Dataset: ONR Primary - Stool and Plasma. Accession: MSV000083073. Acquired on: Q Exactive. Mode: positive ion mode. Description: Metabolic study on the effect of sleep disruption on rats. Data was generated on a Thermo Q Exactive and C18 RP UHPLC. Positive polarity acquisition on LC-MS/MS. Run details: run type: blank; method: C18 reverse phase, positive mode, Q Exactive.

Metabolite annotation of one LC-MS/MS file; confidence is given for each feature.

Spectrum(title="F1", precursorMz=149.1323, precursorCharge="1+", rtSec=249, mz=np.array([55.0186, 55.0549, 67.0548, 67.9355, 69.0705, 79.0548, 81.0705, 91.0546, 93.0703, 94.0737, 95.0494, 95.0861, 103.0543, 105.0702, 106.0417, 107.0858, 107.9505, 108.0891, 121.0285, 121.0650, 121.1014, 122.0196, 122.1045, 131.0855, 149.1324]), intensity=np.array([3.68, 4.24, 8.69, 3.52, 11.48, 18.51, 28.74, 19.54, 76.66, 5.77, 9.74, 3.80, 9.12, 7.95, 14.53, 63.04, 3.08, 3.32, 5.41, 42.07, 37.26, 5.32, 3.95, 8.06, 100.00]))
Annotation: Fragment formulas: 107.0858 C8H11+, 93.0703 C7H9+. The ion is C11H17+. (p = 1.00)

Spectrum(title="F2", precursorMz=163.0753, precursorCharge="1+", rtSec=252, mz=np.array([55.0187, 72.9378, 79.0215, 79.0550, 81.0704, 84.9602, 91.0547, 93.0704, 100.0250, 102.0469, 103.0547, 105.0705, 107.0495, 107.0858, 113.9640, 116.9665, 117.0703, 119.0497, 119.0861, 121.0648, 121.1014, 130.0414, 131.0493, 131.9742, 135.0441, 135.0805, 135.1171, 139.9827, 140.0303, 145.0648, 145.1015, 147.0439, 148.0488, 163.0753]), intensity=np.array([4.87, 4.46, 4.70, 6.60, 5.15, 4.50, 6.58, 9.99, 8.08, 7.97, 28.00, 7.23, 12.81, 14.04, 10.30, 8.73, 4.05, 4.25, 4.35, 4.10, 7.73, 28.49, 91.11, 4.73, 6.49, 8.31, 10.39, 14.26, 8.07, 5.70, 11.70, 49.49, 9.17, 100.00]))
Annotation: Fragments: 147.0439 C9H7O2+, 131.0493 C9H7O+, 103.0547 C8H7+. The ion is C10H11O2+. (p = 1.00)

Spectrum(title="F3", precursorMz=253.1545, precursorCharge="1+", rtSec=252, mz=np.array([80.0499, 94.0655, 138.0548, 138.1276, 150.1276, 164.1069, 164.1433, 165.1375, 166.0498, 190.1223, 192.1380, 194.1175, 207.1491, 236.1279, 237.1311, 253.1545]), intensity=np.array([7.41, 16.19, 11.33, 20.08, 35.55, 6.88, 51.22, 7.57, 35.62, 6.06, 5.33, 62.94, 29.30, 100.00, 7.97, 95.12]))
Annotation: Fragment formulas: 236.1279 C13H18NO3+, 194.1175 C11H16NO2+. C13H21N2O3+; most likely C13H20N2O3 as [M+H]+. No structure assigned. (p = 0.88)

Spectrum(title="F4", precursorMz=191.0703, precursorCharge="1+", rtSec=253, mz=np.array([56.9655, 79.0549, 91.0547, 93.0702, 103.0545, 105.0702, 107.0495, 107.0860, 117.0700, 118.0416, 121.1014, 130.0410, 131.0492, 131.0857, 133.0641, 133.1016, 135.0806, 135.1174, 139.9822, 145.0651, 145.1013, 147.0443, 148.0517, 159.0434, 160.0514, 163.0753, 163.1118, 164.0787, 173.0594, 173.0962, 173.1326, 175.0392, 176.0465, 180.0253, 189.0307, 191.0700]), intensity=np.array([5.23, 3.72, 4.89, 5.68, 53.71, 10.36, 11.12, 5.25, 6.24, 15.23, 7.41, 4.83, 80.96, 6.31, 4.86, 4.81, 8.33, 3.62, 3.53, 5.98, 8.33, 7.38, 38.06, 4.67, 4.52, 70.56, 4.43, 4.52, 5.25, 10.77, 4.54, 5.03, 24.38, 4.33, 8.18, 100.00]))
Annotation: Fragment formulas: 163.0753 C10H11O2+, 131.0492 C9H7O+, 103.0545 C8H7+. The ion is C11H11O3+. (p = 1.00)

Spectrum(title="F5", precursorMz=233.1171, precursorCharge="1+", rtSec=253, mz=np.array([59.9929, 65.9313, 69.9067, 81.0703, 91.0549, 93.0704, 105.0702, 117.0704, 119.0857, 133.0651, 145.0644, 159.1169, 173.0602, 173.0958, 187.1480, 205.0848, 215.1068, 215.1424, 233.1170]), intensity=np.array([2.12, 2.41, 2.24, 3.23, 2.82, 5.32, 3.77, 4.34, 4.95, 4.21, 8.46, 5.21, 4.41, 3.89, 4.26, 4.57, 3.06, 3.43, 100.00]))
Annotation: Main product ions: 145.0644 C10H9O+, 93.0704 C7H9+. The ion is C14H17O3+. (p = 1.00).
Possible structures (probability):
- fraxinellone, CC1=C2C(=O)OC(c3ccoc3)C2(C)CCC1 as [M+H]+ (6%)
- bis(prop-2-enyl) cyclohex-4-ene-1,2-dicarboxylate, C=CCOC(=O)C1CC=CCC1C(=O)OCC=C as [M+H-H2O]+ (4%)
- bis(hex-2-ynyl), CCCC#CCOC(=O)C(=O)OCC#CCCC as [M+H-H2O]+ (4%)
- none of these (86%)
